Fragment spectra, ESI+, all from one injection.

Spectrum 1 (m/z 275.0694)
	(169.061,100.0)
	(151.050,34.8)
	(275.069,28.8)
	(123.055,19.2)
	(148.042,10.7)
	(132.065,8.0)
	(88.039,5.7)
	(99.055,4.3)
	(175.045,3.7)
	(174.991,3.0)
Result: Best ion formula, uncertain: C10H15N2O5S+. Retention 0.5 min.
Fragment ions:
  88.039 C3H6NO2+
  99.055 C4H7N2O+
  123.055 C6H7N2O+
  132.065 C5H10NO3+
  148.042 C5H10NO2S+
  151.050 C7H7N2O2+
  169.061 C7H9N2O3+
  275.069 C10H15N2O5S+ (precursor)

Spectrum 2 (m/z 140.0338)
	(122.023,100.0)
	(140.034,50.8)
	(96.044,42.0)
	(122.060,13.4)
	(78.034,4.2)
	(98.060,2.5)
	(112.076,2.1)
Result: Ion C6H6NO3+, likely [M+H]+ of C6H5NO3; structure open. Retention 0.5 min.
Fragment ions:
  78.034 C5H4N+ (CH2O3 lost)
  96.044 C5H6NO+ (CO2 lost)
  122.023 C6H4NO2+ (H2O lost)
  140.034 C6H6NO3+ (precursor)

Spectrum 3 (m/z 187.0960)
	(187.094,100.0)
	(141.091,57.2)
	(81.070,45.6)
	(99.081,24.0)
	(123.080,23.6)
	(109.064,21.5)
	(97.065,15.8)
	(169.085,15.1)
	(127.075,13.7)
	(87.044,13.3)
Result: Unassigned. Retention 0.6 min.

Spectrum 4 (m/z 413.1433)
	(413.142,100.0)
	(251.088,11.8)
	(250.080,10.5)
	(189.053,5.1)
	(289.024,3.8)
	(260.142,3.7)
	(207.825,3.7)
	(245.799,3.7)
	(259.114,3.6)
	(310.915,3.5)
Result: Unassigned. Retention 0.7 min.

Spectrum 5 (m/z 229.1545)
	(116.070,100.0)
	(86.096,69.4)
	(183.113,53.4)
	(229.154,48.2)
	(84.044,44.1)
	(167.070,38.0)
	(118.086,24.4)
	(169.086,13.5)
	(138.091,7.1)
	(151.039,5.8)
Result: Ion C11H21N2O3+, likely [M+H]+ of C11H20N2O3; structure open. Class: Carboxylic acids and derivatives. Retention 0.8 min.
Fragment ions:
  84.044 C4H6NO+
  86.096 C5H12N+
  116.070 C5H10NO2+
  118.086 C5H12NO2+
  138.091 C8H12NO+ (C3H9NO2 lost)
  169.086 C9H13O3+ (C2H8N2 lost)
  183.113 C9H15N2O2+ (C2H6O lost)
  229.154 C11H21N2O3+ (precursor)

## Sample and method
Study organism: Homo sapiens
Acquired on: Q Exactive
Study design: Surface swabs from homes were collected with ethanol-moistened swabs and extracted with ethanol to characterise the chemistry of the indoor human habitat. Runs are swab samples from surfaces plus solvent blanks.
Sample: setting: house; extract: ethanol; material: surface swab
Study: Homechem LCMS data
MassIVE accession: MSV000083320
